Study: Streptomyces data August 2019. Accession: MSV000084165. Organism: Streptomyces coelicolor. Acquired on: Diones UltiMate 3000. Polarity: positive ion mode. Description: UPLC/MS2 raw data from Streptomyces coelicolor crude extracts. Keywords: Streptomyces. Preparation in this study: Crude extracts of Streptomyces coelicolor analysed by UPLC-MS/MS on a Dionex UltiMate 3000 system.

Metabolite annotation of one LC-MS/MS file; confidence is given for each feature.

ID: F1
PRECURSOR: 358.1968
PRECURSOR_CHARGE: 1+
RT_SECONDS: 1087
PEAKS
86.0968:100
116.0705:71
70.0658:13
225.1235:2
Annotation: Ion C16H28N3O6+, likely [M+H]+ of C16H27N3O6; structure open. Class: Carboxylic acids and derivatives.
Fragment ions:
- 70.0658 C4H8N+
- 86.0968 C5H12N+
- 116.0705 C5H10NO2+
Chance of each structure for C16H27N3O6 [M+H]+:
- CCC(C)C(NC(=O)C(CO)NC(C)=O)C(=O)N1CCCC1C(=O)O (in silico): 12%
- none of these: 88%

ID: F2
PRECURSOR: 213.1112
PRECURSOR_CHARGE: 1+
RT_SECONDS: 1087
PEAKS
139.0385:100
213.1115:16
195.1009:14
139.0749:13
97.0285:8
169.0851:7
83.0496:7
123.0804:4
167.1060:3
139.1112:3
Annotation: Ion C11H17O4+, likely [M+H]+ of C11H16O4; structure open.
Fragment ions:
- 83.0496 C5H7O+ (C6H10O3 lost)
- 97.0285 C5H5O2+ (C6H12O2 lost)
- 139.0385 C7H7O3+ (C4H10O lost)
- 139.0749 C8H11O2+ (C3H6O2 lost)
- 169.0851 C9H13O3+ (C2H4O lost)
- 195.1009 C11H15O3+ (H2O lost)
- 213.1115 C11H17O4+ (precursor)
Chance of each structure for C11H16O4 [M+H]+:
- Germicidin O, Cc1c(C(C)C(C)O)oc(=O)c(C)c1O: 22%
- Germicidin N, CCc1c(O)cc(C(C)C(C)O)oc1=O: 17%
- none of these: 61%

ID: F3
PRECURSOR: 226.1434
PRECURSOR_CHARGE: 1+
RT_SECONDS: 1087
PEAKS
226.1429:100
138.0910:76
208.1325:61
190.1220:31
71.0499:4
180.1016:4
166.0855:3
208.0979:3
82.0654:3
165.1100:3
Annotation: Ion C12H20NO3+, likely [M+H]+ of C12H19NO3; structure open.
Fragment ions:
- 71.0499 C4H7O+ (C8H13NO2 lost)
- 138.0910 C8H12NO+ (C4H8O2 lost)
- 166.0855 C9H12NO2+ (C3H8O lost)
- 180.1016 C10H14NO2+ (C2H6O lost)
- 190.1220 C12H16NO+ (2 H2O lost)
- 208.1325 C12H18NO2+ (H2O lost)
- 226.1429 C12H20NO3+ (precursor)

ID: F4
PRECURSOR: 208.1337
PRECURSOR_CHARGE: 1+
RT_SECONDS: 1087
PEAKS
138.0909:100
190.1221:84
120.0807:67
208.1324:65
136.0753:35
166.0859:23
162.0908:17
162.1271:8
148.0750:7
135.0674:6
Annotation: Composition C12H18NO2+; not identified further. Co-elutes with F3, which gives this ion as a fragment: possibly formed in the source.
Fragment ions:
- 120.0807 C8H10N+ (C4H8O2 lost)
- 136.0753 C8H10NO+ (C4H8O lost)
- 138.0909 C8H12NO+ (C4H6O lost)
- 148.0750 C9H10NO+ (C3H8O lost)
- 162.0908 C10H12NO+ (C2H6O lost)
- 162.1271 C11H16N+ (CH2O2 lost)
- 166.0859 C9H12NO2+ (C3H6 lost)
- 190.1221 C12H16NO+ (H2O lost)
- 208.1324 C12H18NO2+ (precursor)

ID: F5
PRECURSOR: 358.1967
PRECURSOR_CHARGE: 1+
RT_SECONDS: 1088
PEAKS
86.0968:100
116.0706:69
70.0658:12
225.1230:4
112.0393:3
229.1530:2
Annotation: Ion C16H28N3O6+, likely [M+H]+ of C16H27N3O6; structure open. Class: Carboxylic acids and derivatives.
Fragment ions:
- 70.0658 C4H8N+
- 86.0968 C5H12N+
- 116.0706 C5H10NO2+
Chance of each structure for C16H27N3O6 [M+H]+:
- CCC(C)C(NC(=O)C(CO)NC(C)=O)C(=O)N1CCCC1C(=O)O (in silico): 12%
- none of these: 88%

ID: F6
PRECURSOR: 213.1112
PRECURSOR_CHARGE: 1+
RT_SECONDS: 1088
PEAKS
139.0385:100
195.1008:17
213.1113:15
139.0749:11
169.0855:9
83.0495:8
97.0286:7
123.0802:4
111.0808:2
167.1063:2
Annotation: Ion C11H17O4+, likely [M+H]+ of C11H16O4; structure open.
Fragment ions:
- 83.0495 C5H7O+ (C6H10O3 lost)
- 97.0286 C5H5O2+ (C6H12O2 lost)
- 123.0802 C8H11O+ (C3H6O3 lost)
- 139.0385 C7H7O3+ (C4H10O lost)
- 139.0749 C8H11O2+ (C3H6O2 lost)
- 169.0855 C9H13O3+ (C2H4O lost)
- 195.1008 C11H15O3+ (H2O lost)
- 213.1113 C11H17O4+ (precursor)
Chance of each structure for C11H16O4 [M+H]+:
- Germicidin O, Cc1c(C(C)C(C)O)oc(=O)c(C)c1O: 22%
- Germicidin N, CCc1c(O)cc(C(C)C(C)O)oc1=O: 17%
- none of these: 61%

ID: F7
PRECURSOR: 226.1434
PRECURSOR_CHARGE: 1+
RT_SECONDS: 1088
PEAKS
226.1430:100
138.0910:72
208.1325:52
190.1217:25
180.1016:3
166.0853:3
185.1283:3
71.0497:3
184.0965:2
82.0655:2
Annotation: Ion C12H20NO3+, likely [M+H]+ of C12H19NO3; structure open.
Fragment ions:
- 138.0910 C8H12NO+ (C4H8O2 lost)
- 180.1016 C10H14NO2+ (C2H6O lost)
- 190.1217 C12H16NO+ (2 H2O lost)
- 208.1325 C12H18NO2+ (H2O lost)
- 226.1430 C12H20NO3+ (precursor)

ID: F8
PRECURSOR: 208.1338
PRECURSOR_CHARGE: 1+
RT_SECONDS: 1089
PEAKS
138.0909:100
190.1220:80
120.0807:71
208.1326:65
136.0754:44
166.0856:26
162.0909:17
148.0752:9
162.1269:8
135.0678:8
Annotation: Composition C12H18NO2+; not identified further.
Fragment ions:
- 120.0807 C8H10N+ (C4H8O2 lost)
- 136.0754 C8H10NO+ (C4H8O lost)
- 138.0909 C8H12NO+ (C4H6O lost)
- 148.0752 C9H10NO+ (C3H8O lost)
- 162.0909 C10H12NO+ (C2H6O lost)
- 162.1269 C11H16N+ (CH2O2 lost)
- 166.0856 C9H12NO2+ (C3H6 lost)
- 190.1220 C12H16NO+ (H2O lost)
- 208.1326 C12H18NO2+ (precursor)

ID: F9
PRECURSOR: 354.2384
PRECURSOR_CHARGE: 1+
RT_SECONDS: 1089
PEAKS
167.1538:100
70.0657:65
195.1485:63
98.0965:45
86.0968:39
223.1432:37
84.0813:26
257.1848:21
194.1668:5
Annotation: Ion C18H32N3O4+, likely [M+H]+ of C18H31N3O4; structure open. Class: Carboxylic acids and derivatives.
Fragment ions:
- 70.0657 C4H8N+
- 84.0813 C5H10N+
- 86.0968 C5H12N+
- 98.0965 C6H12N+
- 167.1538 C10H19N2+ (C8H13NO4 lost)
- 195.1485 C11H19N2O+ (C7H13NO3 lost)
- 223.1432 C12H19N2O2+ (C6H13NO2 lost)
- 257.1848 C13H25N2O3+ (C5H7NO lost)

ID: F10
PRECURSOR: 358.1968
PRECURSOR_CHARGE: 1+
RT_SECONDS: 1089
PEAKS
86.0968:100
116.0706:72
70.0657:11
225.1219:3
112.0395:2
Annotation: Ion C16H28N3O6+, likely [M+H]+ of C16H27N3O6; structure open. Class: Carboxylic acids and derivatives.
Fragment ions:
- 70.0657 C4H8N+
- 86.0968 C5H12N+
- 116.0706 C5H10NO2+
Chance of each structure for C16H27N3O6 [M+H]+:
- CCC(C)C(NC(=O)C(CO)NC(C)=O)C(=O)N1CCCC1C(=O)O (in silico): 12%
- none of these: 88%

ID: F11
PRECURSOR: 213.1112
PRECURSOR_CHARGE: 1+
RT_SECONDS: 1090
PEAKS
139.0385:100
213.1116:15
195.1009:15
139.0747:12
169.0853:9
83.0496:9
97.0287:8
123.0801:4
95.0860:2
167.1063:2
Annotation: Composition C11H17O4+; not identified further.
Fragment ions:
- 83.0496 C5H7O+ (C6H10O3 lost)
- 97.0287 C5H5O2+ (C6H12O2 lost)
- 139.0385 C7H7O3+ (C4H10O lost)
- 139.0747 C8H11O2+ (C3H6O2 lost)
- 169.0853 C9H13O3+ (C2H4O lost)
- 195.1009 C11H15O3+ (H2O lost)
- 213.1116 C11H17O4+ (precursor)

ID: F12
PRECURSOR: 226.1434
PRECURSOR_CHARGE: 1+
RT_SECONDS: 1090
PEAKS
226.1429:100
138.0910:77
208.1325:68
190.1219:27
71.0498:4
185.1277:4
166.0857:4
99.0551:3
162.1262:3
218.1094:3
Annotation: Ion C12H20NO3+, likely [M+H]+ of C12H19NO3; structure open.
Fragment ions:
- 71.0498 C4H7O+ (C8H13NO2 lost)
- 138.0910 C8H12NO+ (C4H8O2 lost)
- 166.0857 C9H12NO2+ (C3H8O lost)
- 190.1219 C12H16NO+ (2 H2O lost)
- 208.1325 C12H18NO2+ (H2O lost)
- 226.1429 C12H20NO3+ (precursor)

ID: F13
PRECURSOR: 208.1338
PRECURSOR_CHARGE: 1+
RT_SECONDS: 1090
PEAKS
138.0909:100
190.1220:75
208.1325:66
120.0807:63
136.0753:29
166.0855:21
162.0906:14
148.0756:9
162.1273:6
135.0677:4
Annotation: Composition C12H18NO2+; not identified further.
Fragment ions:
- 120.0807 C8H10N+ (C4H8O2 lost)
- 136.0753 C8H10NO+ (C4H8O lost)
- 138.0909 C8H12NO+ (C4H6O lost)
- 148.0756 C9H10NO+ (C3H8O lost)
- 162.0906 C10H12NO+ (C2H6O lost)
- 162.1273 C11H16N+ (CH2O2 lost)
- 166.0855 C9H12NO2+ (C3H6 lost)
- 190.1220 C12H16NO+ (H2O lost)
- 208.1325 C12H18NO2+ (precursor)

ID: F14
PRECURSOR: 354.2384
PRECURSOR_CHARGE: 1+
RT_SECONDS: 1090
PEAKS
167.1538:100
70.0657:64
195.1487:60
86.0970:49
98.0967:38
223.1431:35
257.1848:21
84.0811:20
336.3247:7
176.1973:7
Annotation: Ion C18H32N3O4+, likely [M+H]+ of C18H31N3O4; structure open. Class: Carboxylic acids and derivatives.
Fragment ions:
- 70.0657 C4H8N+
- 84.0811 C5H10N+
- 86.0970 C5H12N+
- 98.0967 C6H12N+
- 167.1538 C10H19N2+ (C8H13NO4 lost)
- 195.1487 C11H19N2O+ (C7H13NO3 lost)
- 223.1431 C12H19N2O2+ (C6H13NO2 lost)
- 257.1848 C13H25N2O3+ (C5H7NO lost)

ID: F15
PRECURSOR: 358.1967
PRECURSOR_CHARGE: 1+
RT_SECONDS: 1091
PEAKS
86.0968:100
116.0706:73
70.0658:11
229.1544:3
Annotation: Ion C16H28N3O6+, likely [M+H]+ of C16H27N3O6; structure open. Class: Carboxylic acids and derivatives.
Fragment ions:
- 70.0658 C4H8N+
- 86.0968 C5H12N+
- 116.0706 C5H10NO2+
Chance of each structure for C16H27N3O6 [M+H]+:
- CCC(C)C(NC(=O)C(CO)NC(C)=O)C(=O)N1CCCC1C(=O)O (in silico): 12%
- none of these: 88%

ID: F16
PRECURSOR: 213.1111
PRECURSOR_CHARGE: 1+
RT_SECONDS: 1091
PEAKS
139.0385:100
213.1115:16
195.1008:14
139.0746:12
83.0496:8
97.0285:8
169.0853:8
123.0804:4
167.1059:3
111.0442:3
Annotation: Composition C11H17O4+; not identified further.
Fragment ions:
- 83.0496 C5H7O+ (C6H10O3 lost)
- 97.0285 C5H5O2+ (C6H12O2 lost)
- 139.0385 C7H7O3+ (C4H10O lost)
- 139.0746 C8H11O2+ (C3H6O2 lost)
- 169.0853 C9H13O3+ (C2H4O lost)
- 195.1008 C11H15O3+ (H2O lost)
- 213.1115 C11H17O4+ (precursor)

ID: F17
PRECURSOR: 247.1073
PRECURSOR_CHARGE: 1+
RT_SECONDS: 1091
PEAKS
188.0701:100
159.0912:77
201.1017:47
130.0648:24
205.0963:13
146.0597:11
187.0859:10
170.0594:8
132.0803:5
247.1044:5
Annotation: Neutral formula C13H14N2O3 ([M+H]+); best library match N-Acetyltryptophan, SMILES CC(=O)NC(Cc1c[nH]c2ccccc12)C(=O)O. Belongs to Organic acids and derivatives > Carboxylic acids and derivatives.
Fragment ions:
- 130.0648 C9H8N+ indolylmethyl (quinolinium)
- 132.0803 C9H10N+ (*Cc1c[nH]c2ccccc12)
- 146.0597 C9H8NO+ (C4H7NO2 lost)
- 159.0912 C10H11N2+ tryptophan immonium
- 170.0594 C11H8NO+ (C2H7NO2 lost)
- 187.0859 C11H11N2O+ (C2H4O2 lost)
- 188.0701 C11H10NO2+ (*C(Cc1c[nH]c2ccccc12)C(=O)O)
- 201.1017 C12H13N2O+ (CH2O2 lost)
- 205.0963 C11H13N2O2+ (C2H2O lost)
- 247.1044 C13H15N2O3+ (precursor)

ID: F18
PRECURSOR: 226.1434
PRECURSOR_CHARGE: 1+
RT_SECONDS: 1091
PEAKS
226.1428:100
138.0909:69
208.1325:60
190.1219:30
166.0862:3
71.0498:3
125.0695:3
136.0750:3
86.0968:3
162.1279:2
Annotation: Ion C12H20NO3+, likely [M+H]+ of C12H19NO3; structure open.
Fragment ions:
- 71.0498 C4H7O+ (C8H13NO2 lost)
- 138.0909 C8H12NO+ (C4H8O2 lost)
- 166.0862 C9H12NO2+ (C3H8O lost)
- 190.1219 C12H16NO+ (2 H2O lost)
- 208.1325 C12H18NO2+ (H2O lost)
- 226.1428 C12H20NO3+ (precursor)

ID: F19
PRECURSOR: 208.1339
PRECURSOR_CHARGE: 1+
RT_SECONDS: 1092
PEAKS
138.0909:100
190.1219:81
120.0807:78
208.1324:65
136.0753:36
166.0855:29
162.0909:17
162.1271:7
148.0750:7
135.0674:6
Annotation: Composition C12H18NO2+; not identified further.
Fragment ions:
- 120.0807 C8H10N+ (C4H8O2 lost)
- 136.0753 C8H10NO+ (C4H8O lost)
- 138.0909 C8H12NO+ (C4H6O lost)
- 148.0750 C9H10NO+ (C3H8O lost)
- 162.0909 C10H12NO+ (C2H6O lost)
- 162.1271 C11H16N+ (CH2O2 lost)
- 166.0855 C9H12NO2+ (C3H6 lost)
- 190.1219 C12H16NO+ (H2O lost)
- 208.1324 C12H18NO2+ (precursor)

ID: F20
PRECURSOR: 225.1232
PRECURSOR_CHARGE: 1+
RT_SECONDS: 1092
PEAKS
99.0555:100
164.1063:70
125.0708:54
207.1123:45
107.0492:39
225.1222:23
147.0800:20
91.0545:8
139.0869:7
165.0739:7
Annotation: Ion C11H17N2O3+, likely [M+H]+ of C11H16N2O3; structure open.
Fragment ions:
- 91.0545 C7H7+ (C4H10N2O3 lost)
- 99.0555 C4H7N2O+ (C7H10O2 lost)
- 107.0492 C7H7O+ (C4H10N2O2 lost)
- 125.0708 C6H9N2O+ (C5H8O2 lost)
- 139.0869 C7H11N2O+ (C4H6O2 lost)
- 147.0800 C10H11O+ (CH6N2O2 lost)
- 164.1063 C10H14NO+ (CH3NO2 lost)
- 207.1123 C11H15N2O2+ (H2O lost)
- 225.1222 C11H17N2O3+ (precursor)

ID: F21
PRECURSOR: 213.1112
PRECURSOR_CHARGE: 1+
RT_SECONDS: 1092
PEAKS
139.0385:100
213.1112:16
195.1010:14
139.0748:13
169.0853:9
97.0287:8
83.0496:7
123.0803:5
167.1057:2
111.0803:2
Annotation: Composition C11H17O4+; not identified further.
Fragment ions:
- 83.0496 C5H7O+ (C6H10O3 lost)
- 97.0287 C5H5O2+ (C6H12O2 lost)
- 123.0803 C8H11O+ (C3H6O3 lost)
- 139.0385 C7H7O3+ (C4H10O lost)
- 139.0748 C8H11O2+ (C3H6O2 lost)
- 169.0853 C9H13O3+ (C2H4O lost)
- 195.1010 C11H15O3+ (H2O lost)
- 213.1112 C11H17O4+ (precursor)

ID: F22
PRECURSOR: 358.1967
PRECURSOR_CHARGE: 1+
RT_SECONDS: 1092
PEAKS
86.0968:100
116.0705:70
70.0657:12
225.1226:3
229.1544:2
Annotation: Ion C16H28N3O6+, likely [M+H]+ of C16H27N3O6; structure open. Class: Carboxylic acids and derivatives.
Fragment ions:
- 70.0657 C4H8N+
- 86.0968 C5H12N+
- 116.0705 C5H10NO2+
Chance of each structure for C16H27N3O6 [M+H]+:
- CCC(C)C(NC(=O)C(CO)NC(C)=O)C(=O)N1CCCC1C(=O)O (in silico): 12%
- none of these: 88%

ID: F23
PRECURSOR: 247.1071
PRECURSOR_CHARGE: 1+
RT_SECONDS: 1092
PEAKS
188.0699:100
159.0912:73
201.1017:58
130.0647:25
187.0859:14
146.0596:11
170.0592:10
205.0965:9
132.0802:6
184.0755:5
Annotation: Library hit: N-Acetyltryptophan; C13H14N2O3; [M+H]+; CC(=O)NC(Cc1c[nH]c2ccccc12)C(=O)O. (Organic acids and derivatives / Carboxylic acids and derivatives).
Fragment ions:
- 130.0647 C9H8N+ indolylmethyl (quinolinium)
- 132.0802 C9H10N+ (*Cc1c[nH]c2ccccc12)
- 146.0596 C9H8NO+ (C4H7NO2 lost)
- 159.0912 C10H11N2+ tryptophan immonium
- 170.0592 C11H8NO+ (C2H7NO2 lost)
- 184.0755 C12H10NO+ (CH5NO2 lost)
- 187.0859 C11H11N2O+ (C2H4O2 lost)
- 188.0699 C11H10NO2+ (*C(Cc1c[nH]c2ccccc12)C(=O)O)
- 201.1017 C12H13N2O+ (CH2O2 lost)
- 205.0965 C11H13N2O2+ (C2H2O lost)

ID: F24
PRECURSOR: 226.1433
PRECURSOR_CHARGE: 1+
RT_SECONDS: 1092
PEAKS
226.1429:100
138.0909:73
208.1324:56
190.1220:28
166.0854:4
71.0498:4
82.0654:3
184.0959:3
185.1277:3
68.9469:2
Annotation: Ion C12H20NO3+, likely [M+H]+ of C12H19NO3; structure open.
Fragment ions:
- 71.0498 C4H7O+ (C8H13NO2 lost)
- 82.0654 C5H8N+ (C7H12O3 lost)
- 138.0909 C8H12NO+ (C4H8O2 lost)
- 166.0854 C9H12NO2+ (C3H8O lost)
- 184.0959 C9H14NO3+ (C3H6 lost)
- 190.1220 C12H16NO+ (2 H2O lost)
- 208.1324 C12H18NO2+ (H2O lost)
- 226.1429 C12H20NO3+ (precursor)

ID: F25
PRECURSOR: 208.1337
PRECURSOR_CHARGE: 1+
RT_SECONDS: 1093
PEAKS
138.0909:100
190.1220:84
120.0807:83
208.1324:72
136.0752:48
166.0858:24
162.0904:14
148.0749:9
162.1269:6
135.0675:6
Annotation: Composition C12H18NO2+; not identified further.
Fragment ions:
- 120.0807 C8H10N+ (C4H8O2 lost)
- 136.0752 C8H10NO+ (C4H8O lost)
- 138.0909 C8H12NO+ (C4H6O lost)
- 148.0749 C9H10NO+ (C3H8O lost)
- 162.0904 C10H12NO+ (C2H6O lost)
- 162.1269 C11H16N+ (CH2O2 lost)
- 166.0858 C9H12NO2+ (C3H6 lost)
- 190.1220 C12H16NO+ (H2O lost)
- 208.1324 C12H18NO2+ (precursor)

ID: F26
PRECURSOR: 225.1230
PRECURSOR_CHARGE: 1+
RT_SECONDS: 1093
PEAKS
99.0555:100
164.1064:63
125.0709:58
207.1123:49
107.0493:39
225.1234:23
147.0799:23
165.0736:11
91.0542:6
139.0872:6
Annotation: Ion C11H17N2O3+, likely [M+H]+ of C11H16N2O3; structure open.
Fragment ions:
- 91.0542 C7H7+ (C4H10N2O3 lost)
- 99.0555 C4H7N2O+ (C7H10O2 lost)
- 107.0493 C7H7O+ (C4H10N2O2 lost)
- 125.0709 C6H9N2O+ (C5H8O2 lost)
- 139.0872 C7H11N2O+ (C4H6O2 lost)
- 147.0799 C10H11O+ (CH6N2O2 lost)
- 164.1064 C10H14NO+ (CH3NO2 lost)
- 207.1123 C11H15N2O2+ (H2O lost)
- 225.1234 C11H17N2O3+ (precursor)

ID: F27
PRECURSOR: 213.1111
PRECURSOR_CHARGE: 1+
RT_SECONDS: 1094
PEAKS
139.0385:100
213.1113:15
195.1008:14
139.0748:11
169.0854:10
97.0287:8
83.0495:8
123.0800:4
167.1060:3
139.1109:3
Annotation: Ion C11H17O4+, likely [M+H]+ of C11H16O4; structure open.
Fragment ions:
- 83.0495 C5H7O+ (C6H10O3 lost)
- 97.0287 C5H5O2+ (C6H12O2 lost)
- 123.0800 C8H11O+ (C3H6O3 lost)
- 139.0385 C7H7O3+ (C4H10O lost)
- 139.0748 C8H11O2+ (C3H6O2 lost)
- 169.0854 C9H13O3+ (C2H4O lost)
- 195.1008 C11H15O3+ (H2O lost)
- 213.1113 C11H17O4+ (precursor)
Chance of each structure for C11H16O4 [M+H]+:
- Germicidin O, Cc1c(C(C)C(C)O)oc(=O)c(C)c1O: 22%
- Germicidin N, CCc1c(O)cc(C(C)C(C)O)oc1=O: 17%
- none of these: 61%

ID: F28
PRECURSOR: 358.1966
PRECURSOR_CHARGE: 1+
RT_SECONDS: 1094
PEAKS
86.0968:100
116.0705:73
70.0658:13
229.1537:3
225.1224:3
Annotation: Ion C16H28N3O6+, likely [M+H]+ of C16H27N3O6; structure open. Class: Carboxylic acids and derivatives.
Fragment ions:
- 70.0658 C4H8N+
- 86.0968 C5H12N+
- 116.0705 C5H10NO2+
Chance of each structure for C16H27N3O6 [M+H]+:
- CCC(C)C(NC(=O)C(CO)NC(C)=O)C(=O)N1CCCC1C(=O)O (in silico): 12%
- none of these: 88%

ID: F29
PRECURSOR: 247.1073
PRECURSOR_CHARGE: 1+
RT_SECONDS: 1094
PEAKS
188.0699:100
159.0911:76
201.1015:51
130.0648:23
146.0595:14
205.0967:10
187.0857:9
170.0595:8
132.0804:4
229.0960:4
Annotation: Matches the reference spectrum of N-Acetyltryptophan. Formula C13H14N2O3, ion [M+H]+, structure c1cccc2[nH]cc(CC(NC(C)=O)C(=O)O)c12. Compound class: Organic acids and derivatives > Carboxylic acids and derivatives.
Fragment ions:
- 130.0648 C9H8N+ indolylmethyl (quinolinium)
- 132.0804 C9H10N+ (*Cc1c[nH]c2ccccc12)
- 146.0595 C9H8NO+ (C4H7NO2 lost)
- 159.0911 C10H11N2+ tryptophan immonium
- 170.0595 C11H8NO+ (C2H7NO2 lost)
- 187.0857 C11H11N2O+ (C2H4O2 lost)
- 188.0699 C11H10NO2+ (*C(Cc1c[nH]c2ccccc12)C(=O)O)
- 201.1015 C12H13N2O+ (CH2O2 lost)
- 205.0967 C11H13N2O2+ (C2H2O lost)
- 229.0960 C13H13N2O2+ (H2O lost)

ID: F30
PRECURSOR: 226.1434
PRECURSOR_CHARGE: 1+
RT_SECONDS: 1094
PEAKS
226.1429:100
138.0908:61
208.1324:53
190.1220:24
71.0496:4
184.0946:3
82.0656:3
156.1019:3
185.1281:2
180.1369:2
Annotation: Ion C12H20NO3+, likely [M+H]+ of C12H19NO3; structure open.
Fragment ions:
- 71.0496 C4H7O+ (C8H13NO2 lost)
- 82.0656 C5H8N+ (C7H12O3 lost)
- 138.0908 C8H12NO+ (C4H8O2 lost)
- 156.1019 C8H14NO2+ (C4H6O lost)
- 190.1220 C12H16NO+ (2 H2O lost)
- 208.1324 C12H18NO2+ (H2O lost)
- 226.1429 C12H20NO3+ (precursor)

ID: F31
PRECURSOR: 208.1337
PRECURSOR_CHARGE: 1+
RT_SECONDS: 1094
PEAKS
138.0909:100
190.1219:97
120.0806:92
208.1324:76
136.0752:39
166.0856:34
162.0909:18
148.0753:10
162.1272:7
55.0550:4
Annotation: Composition C12H18NO2+; not identified further.
Fragment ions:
- 55.0550 C4H7+ (C8H11NO2 lost)
- 120.0806 C8H10N+ (C4H8O2 lost)
- 136.0752 C8H10NO+ (C4H8O lost)
- 138.0909 C8H12NO+ (C4H6O lost)
- 148.0753 C9H10NO+ (C3H8O lost)
- 162.0909 C10H12NO+ (C2H6O lost)
- 162.1272 C11H16N+ (CH2O2 lost)
- 166.0856 C9H12NO2+ (C3H6 lost)
- 190.1219 C12H16NO+ (H2O lost)
- 208.1324 C12H18NO2+ (precursor)

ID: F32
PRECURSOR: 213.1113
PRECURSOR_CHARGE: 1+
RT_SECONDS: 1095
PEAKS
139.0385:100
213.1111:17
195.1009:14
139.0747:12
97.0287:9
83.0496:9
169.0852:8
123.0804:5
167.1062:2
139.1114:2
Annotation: Composition C11H17O4+; not identified further.
Fragment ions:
- 83.0496 C5H7O+ (C6H10O3 lost)
- 97.0287 C5H5O2+ (C6H12O2 lost)
- 123.0804 C8H11O+ (C3H6O3 lost)
- 139.0385 C7H7O3+ (C4H10O lost)
- 139.0747 C8H11O2+ (C3H6O2 lost)
- 169.0852 C9H13O3+ (C2H4O lost)
- 195.1009 C11H15O3+ (H2O lost)
- 213.1111 C11H17O4+ (precursor)

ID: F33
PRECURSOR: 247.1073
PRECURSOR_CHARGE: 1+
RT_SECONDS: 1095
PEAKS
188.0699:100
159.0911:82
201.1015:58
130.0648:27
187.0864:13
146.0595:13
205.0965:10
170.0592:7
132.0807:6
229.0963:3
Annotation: N-Acetyltryptophan, C13H14N2O3, [M+H]+, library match (level 2). SMILES CC(=O)NC(Cc1c[nH]c2ccccc12)C(=O)O No standard was run, so an isomer is possible. (Carboxylic acids and derivatives).
Fragment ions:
- 130.0648 C9H8N+ indolylmethyl (quinolinium)
- 132.0807 C9H10N+ (*Cc1c[nH]c2ccccc12)
- 146.0595 C9H8NO+ (C4H7NO2 lost)
- 159.0911 C10H11N2+ tryptophan immonium
- 170.0592 C11H8NO+ (C2H7NO2 lost)
- 187.0864 C11H11N2O+ (C2H4O2 lost)
- 188.0699 C11H10NO2+ (*C(Cc1c[nH]c2ccccc12)C(=O)O)
- 201.1015 C12H13N2O+ (CH2O2 lost)
- 205.0965 C11H13N2O2+ (C2H2O lost)
- 229.0963 C13H13N2O2+ (H2O lost)

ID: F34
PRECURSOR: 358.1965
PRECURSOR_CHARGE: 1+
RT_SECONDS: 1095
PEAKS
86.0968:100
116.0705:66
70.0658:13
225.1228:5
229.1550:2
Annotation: Ion C16H28N3O6+, likely [M+H]+ of C16H27N3O6; structure open. Class: Carboxylic acids and derivatives.
Fragment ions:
- 70.0658 C4H8N+
- 86.0968 C5H12N+
- 116.0705 C5H10NO2+
- 225.1228 C11H17N2O3+ (C5H11NO3 lost)
Chance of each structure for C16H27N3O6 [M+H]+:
- CCC(C)C(NC(=O)C(CO)NC(C)=O)C(=O)N1CCCC1C(=O)O (in silico): 12%
- none of these: 88%

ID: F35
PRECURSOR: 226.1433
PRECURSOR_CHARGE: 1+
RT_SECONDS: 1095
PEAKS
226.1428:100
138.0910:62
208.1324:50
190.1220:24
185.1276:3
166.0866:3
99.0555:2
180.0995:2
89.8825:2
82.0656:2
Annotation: Ion C12H20NO3+, likely [M+H]+ of C12H19NO3; structure open.
Fragment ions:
- 138.0910 C8H12NO+ (C4H8O2 lost)
- 166.0866 C9H12NO2+ (C3H8O lost)
- 190.1220 C12H16NO+ (2 H2O lost)
- 208.1324 C12H18NO2+ (H2O lost)
- 226.1428 C12H20NO3+ (precursor)

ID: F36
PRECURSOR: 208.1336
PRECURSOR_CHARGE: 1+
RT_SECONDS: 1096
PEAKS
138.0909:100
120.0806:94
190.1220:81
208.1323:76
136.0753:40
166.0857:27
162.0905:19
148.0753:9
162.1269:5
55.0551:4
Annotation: Composition C12H18NO2+; not identified further.
Fragment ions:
- 55.0551 C4H7+ (C8H11NO2 lost)
- 120.0806 C8H10N+ (C4H8O2 lost)
- 136.0753 C8H10NO+ (C4H8O lost)
- 138.0909 C8H12NO+ (C4H6O lost)
- 148.0753 C9H10NO+ (C3H8O lost)
- 162.0905 C10H12NO+ (C2H6O lost)
- 162.1269 C11H16N+ (CH2O2 lost)
- 166.0857 C9H12NO2+ (C3H6 lost)
- 190.1220 C12H16NO+ (H2O lost)
- 208.1323 C12H18NO2+ (precursor)

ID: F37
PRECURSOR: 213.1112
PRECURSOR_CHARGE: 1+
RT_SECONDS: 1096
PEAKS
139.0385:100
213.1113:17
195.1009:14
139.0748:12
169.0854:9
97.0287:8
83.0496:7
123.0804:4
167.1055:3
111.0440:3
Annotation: Ion C11H17O4+, likely [M+H]+ of C11H16O4; structure open.
Fragment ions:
- 83.0496 C5H7O+ (C6H10O3 lost)
- 97.0287 C5H5O2+ (C6H12O2 lost)
- 123.0804 C8H11O+ (C3H6O3 lost)
- 139.0385 C7H7O3+ (C4H10O lost)
- 139.0748 C8H11O2+ (C3H6O2 lost)
- 169.0854 C9H13O3+ (C2H4O lost)
- 195.1009 C11H15O3+ (H2O lost)
- 213.1113 C11H17O4+ (precursor)
Chance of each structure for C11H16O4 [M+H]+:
- Germicidin O, Cc1c(C(C)C(C)O)oc(=O)c(C)c1O: 22%
- Germicidin N, CCc1c(O)cc(C(C)C(C)O)oc1=O: 17%
- none of these: 61%

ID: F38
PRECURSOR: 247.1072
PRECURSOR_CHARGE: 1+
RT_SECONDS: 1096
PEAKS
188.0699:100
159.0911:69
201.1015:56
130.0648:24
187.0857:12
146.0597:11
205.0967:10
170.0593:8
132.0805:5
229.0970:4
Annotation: N-Acetyltryptophan, C13H14N2O3, [M+H]+, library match (level 2). SMILES O=C(O)C(Cc1c[nH]c2ccccc12)NC(C)=O. Belongs to Organic acids and derivatives / Carboxylic acids and derivatives.
Fragment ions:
- 130.0648 C9H8N+ indolylmethyl (quinolinium)
- 132.0805 C9H10N+ (*Cc1c[nH]c2ccccc12)
- 146.0597 C9H8NO+ (C4H7NO2 lost)
- 159.0911 C10H11N2+ tryptophan immonium
- 170.0593 C11H8NO+ (C2H7NO2 lost)
- 187.0857 C11H11N2O+ (C2H4O2 lost)
- 188.0699 C11H10NO2+ (*C(Cc1c[nH]c2ccccc12)C(=O)O)
- 201.1015 C12H13N2O+ (CH2O2 lost)
- 205.0967 C11H13N2O2+ (C2H2O lost)
- 229.0970 C13H13N2O2+ (H2O lost)
